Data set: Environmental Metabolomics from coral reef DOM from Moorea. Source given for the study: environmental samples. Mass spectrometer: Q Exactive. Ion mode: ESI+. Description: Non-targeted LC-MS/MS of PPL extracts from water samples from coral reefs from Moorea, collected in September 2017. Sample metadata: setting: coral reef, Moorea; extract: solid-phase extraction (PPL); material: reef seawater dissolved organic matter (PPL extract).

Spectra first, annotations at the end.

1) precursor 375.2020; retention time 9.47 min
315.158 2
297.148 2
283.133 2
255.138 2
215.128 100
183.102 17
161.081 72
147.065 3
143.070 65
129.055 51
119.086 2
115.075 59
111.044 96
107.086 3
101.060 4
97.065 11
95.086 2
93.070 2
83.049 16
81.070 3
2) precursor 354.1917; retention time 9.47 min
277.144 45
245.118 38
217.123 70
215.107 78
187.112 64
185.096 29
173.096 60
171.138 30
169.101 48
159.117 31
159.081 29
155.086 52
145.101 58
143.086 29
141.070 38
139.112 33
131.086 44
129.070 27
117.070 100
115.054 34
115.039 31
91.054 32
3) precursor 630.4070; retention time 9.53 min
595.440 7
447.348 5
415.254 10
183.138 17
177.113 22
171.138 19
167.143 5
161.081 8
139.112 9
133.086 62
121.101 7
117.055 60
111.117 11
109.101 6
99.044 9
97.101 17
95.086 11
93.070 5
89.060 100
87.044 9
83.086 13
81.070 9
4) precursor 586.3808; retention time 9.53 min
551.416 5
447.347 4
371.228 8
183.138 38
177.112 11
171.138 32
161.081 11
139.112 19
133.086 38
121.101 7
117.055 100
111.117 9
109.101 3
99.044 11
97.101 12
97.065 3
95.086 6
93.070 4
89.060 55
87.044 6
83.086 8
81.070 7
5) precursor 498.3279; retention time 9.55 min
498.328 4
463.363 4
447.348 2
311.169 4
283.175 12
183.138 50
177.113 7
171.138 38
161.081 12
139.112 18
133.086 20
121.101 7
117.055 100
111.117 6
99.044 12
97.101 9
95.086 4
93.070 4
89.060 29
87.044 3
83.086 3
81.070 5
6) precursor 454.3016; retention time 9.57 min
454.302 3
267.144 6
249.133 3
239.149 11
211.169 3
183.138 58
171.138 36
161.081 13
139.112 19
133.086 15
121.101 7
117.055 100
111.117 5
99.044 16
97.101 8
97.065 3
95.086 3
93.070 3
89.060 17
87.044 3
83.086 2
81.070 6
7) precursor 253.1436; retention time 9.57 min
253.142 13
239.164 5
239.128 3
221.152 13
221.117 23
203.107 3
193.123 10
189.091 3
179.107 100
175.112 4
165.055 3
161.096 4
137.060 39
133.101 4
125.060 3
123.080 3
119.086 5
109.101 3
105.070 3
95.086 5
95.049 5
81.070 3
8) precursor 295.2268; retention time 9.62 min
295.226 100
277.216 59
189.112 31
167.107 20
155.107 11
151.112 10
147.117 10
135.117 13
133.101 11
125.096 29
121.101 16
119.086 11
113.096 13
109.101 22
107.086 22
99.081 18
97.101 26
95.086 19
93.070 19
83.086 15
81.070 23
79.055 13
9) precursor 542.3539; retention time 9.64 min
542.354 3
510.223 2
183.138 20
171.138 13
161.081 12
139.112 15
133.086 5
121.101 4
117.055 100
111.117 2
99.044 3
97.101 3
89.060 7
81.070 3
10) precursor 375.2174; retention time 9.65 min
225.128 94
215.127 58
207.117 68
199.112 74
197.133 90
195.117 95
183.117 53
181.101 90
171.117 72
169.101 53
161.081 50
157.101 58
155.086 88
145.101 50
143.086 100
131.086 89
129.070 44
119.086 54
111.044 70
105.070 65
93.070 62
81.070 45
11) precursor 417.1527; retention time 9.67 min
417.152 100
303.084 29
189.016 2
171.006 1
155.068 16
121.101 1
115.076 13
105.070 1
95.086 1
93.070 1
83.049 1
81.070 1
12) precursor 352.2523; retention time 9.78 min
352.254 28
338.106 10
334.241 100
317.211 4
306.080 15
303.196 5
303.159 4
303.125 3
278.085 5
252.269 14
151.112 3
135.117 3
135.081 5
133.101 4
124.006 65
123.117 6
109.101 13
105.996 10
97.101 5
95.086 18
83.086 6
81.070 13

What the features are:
1 (375.2020): C18H31O8+; most likely C18H30O8 as [M+H]+. No structure assigned.
Annotated peaks: 83.049 C5H7O+; 97.065 C6H9O+; 111.044 C6H7O2+; 115.075 C6H11O2+; 129.055 C6H9O3+; 143.070 C7H11O3+; 161.081 C7H13O4+; 183.102 C10H15O3+; 215.128 C11H19O4+
Candidates for C18H30O8 [M+H]+, with the chance of each: COC(=O)CCCCC(=O)OCCCCOC(=O)CCCCC(=O)OC, p=0.16; not listed, p=0.84
2 (354.1917): Composition C18H28NO6+; not identified further.
Annotated peaks: 91.054 C7H7+; 115.039 C5H7O3+; 115.054 C9H7+; 117.070 C9H9+; 129.070 C10H9+; 131.086 C10H11+; 139.112 C9H15O+; 141.070 C11H9+; 143.086 C11H11+; 145.101 C11H13+; 155.086 C12H11+; 159.081 C11H11O+; 159.117 C12H15+; 169.101 C13H13+; 171.138 C10H19O2+; 173.096 C12H13O+; 185.096 C13H13O+; 187.112 C13H15O+; 217.123 C14H17O2+; 245.118 C15H17O3+; 277.144 C16H21O4+
3 (630.4070): C29H60NO13+; most likely C29H56O13 as [M+NH4]+. No structure assigned. Likely class: Carboxylic acids and derivatives.
Annotated peaks: 81.070 C6H9+; 83.086 C6H11+; 87.044 C4H7O2+; 89.060 C4H9O2+; 93.070 C7H9+; 95.086 C7H11+; 97.101 C7H13+; 99.044 C5H7O2+; 109.101 C8H13+; 111.117 C8H15+; 117.055 C5H9O3+; 121.101 C9H13+; 133.086 C6H13O3+; 139.112 C9H15O+; 161.081 C7H13O4+; 167.143 C11H19O+; 171.138 C10H19O2+; 177.113 C8H17O4+; 183.138 C11H19O2+; 415.254 C18H39O10+; 447.348 C28H47O4+
4 (586.3808): C27H56NO12+; most likely C27H52O12 as [M+NH4]+. No structure assigned.
Annotated peaks: 81.070 C6H9+; 83.086 C6H11+; 87.044 C4H7O2+; 89.060 C4H9O2+; 95.086 C7H11+; 97.101 C7H13+; 99.044 C5H7O2+; 111.117 C8H15+; 117.055 C5H9O3+; 121.101 C9H13+; 133.086 C6H13O3+; 139.112 C9H15O+; 161.081 C7H13O4+; 171.138 C10H19O2+; 177.112 C8H17O4+; 183.138 C11H19O2+; 371.228 C16H35O9+
5 (498.3279): C23H48NO10+; most likely C23H44O10 as [M+NH4]+. No structure assigned.
Annotated peaks: 81.070 C6H9+; 89.060 C4H9O2+; 97.101 C7H13+; 99.044 C5H7O2+; 111.117 C8H15+; 117.055 C5H9O3+; 121.101 C9H13+; 133.086 C6H13O3+; 139.112 C9H15O+; 161.081 C7H13O4+; 171.138 C10H19O2+; 177.113 C8H17O4+; 183.138 C11H19O2+; 283.175 C12H27O7+; 498.328 C23H48NO10+ (precursor)
6 (454.3016): C21H44NO9+; most likely C21H40O9 as [M+NH4]+. No structure assigned.
Annotated peaks: 81.070 C6H9+; 89.060 C4H9O2+; 97.101 C7H13+; 99.044 C5H7O2+; 111.117 C8H15+; 117.055 C5H9O3+; 121.101 C9H13+; 133.086 C6H13O3+; 139.112 C9H15O+; 161.081 C7H13O4+; 171.138 C10H19O2+; 183.138 C11H19O2+; 239.149 C10H23O6+; 267.144 C11H23O7+; 454.302 C21H44NO9+ (precursor)
Candidates for C21H40O9 [M+NH4]+, with the chance of each: COC(=O)CCCCCCCCOCCOCCOCCOCCOCC(=O)OC (in silico), p=0.15; not listed, p=0.85
7 (253.1436): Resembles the [M+H]+ spectrum of Methyl jasmonate (CCC=CCC1C(=O)CCC1CC(=O)OC, m/z 225.1485); the precursor differs by +CO. So [M+H]+ of C14H20O4. The scaffold is a hypothesis.
Annotated peaks: 81.070 C6H9+; 95.049 C6H7O+; 95.086 C7H11+; 105.070 C8H9+; 109.101 C8H13+; 119.086 C9H11+; 123.080 C8H11O+; 125.060 C7H9O2+; 133.101 C10H13+; 137.060 C8H9O2+; 161.096 C11H13O+; 165.055 C9H9O3+; 175.112 C12H15O+; 179.107 C11H15O2+; 193.123 C12H17O2+; 203.107 C13H15O2+; 221.117 C13H17O3+; 253.142 C14H21O4+ (precursor)
8 (295.2268): Composition C18H31O3+; not identified further.
Annotated peaks: 79.055 C6H7+; 81.070 C6H9+; 83.086 C6H11+; 93.070 C7H9+; 95.086 C7H11+; 97.101 C7H13+; 99.081 C6H11O+; 107.086 C8H11+; 109.101 C8H13+; 113.096 C7H13O+; 119.086 C9H11+; 121.101 C9H13+; 125.096 C8H13O+; 133.101 C10H13+; 135.117 C10H15+; 147.117 C11H15+; 151.112 C10H15O+; 155.107 C9H15O2+; 167.107 C10H15O2+; 277.216 C18H29O2+; 295.226 C18H31O3+ (precursor)
9 (542.3539): C25H52NO11+; most likely C25H48O11 as [M+NH4]+. No structure assigned.
Annotated peaks: 89.060 C4H9O2+; 117.055 C5H9O3+; 121.101 C9H13+; 133.086 C6H13O3+; 139.112 C9H15O+; 161.081 C7H13O4+; 171.138 C10H19O2+; 183.138 C11H19O2+; 542.354 C25H52NO11+ (precursor)
10 (375.2174): Composition C22H31O5+; not identified further.
Annotated peaks: 81.070 C6H9+; 93.070 C7H9+; 105.070 C8H9+; 111.044 C6H7O2+; 119.086 C9H11+; 129.070 C10H9+; 131.086 C10H11+; 143.086 C11H11+; 145.101 C11H13+; 155.086 C12H11+; 157.101 C12H13+; 161.081 C7H13O4+; 169.101 C13H13+; 171.117 C13H15+; 181.101 C14H13+; 183.117 C14H15+; 195.117 C15H15+; 197.133 C15H17+; 199.112 C14H15O+; 225.128 C16H17O+
11 (417.1527): C20H26NaO8+; most likely C20H26O8 as [M+Na]+. No structure assigned.
Annotated peaks: 115.076 C6H11O2+; 155.068 C6H12NaO3+; 189.016 C8H6NaO4+; 303.084 C14H16NaO6+; 417.152 C20H26NaO8+ (precursor)
Candidates for C20H26O8 [M+Na]+, with the chance of each: 6-[2-(5-carboxypentoxycarbonyl)benzoyl]oxyhexanoic acid, O=C(O)CCCCCOC(=O)c1ccccc1C(=O)OCCCCCC(=O)O, p=0.23; bis(2-hydroxyhexanoyl) benzene-1,2-dicarboxylate, CCCCC(O)C(=O)OC(=O)c1ccccc1C(=O)OC(=O)C(O)CCCC, p=0.03; CC(C)(C)C(OC(=O)c1ccccc1C(=O)OC(C(=O)O)C(C)(C)C)C(=O)O, p=0.03; not listed, p=0.71
12 (352.2523): C17H38NO4S+; most likely C17H37NO4S as [M+H]+. No structure assigned. Likely class: Organic sulfonic acids and derivatives.
Annotated peaks: 81.070 C6H9+; 83.086 C6H11+; 95.086 C7H11+; 97.101 C7H13+; 105.996 C2H4NO2S+; 109.101 C8H13+; 123.117 C9H15+; 124.006 C2H6NO3S+; 133.101 C10H13+; 135.081 C9H11O+; 252.269 C17H34N+; 334.241 C17H36NO3S+; 352.254 C17H38NO4S+ (precursor)
Candidates for C17H37NO4S [M+H]+, with the chance of each: Capnine, CC(C)CCCCCCCCCCCC(O)C(N)CS(=O)(=O)O, p=0.30; CCCCCCCCCCCCCCC(O)C(N)CS(=O)(=O)O (in silico), p=0.08; not listed, p=0.62
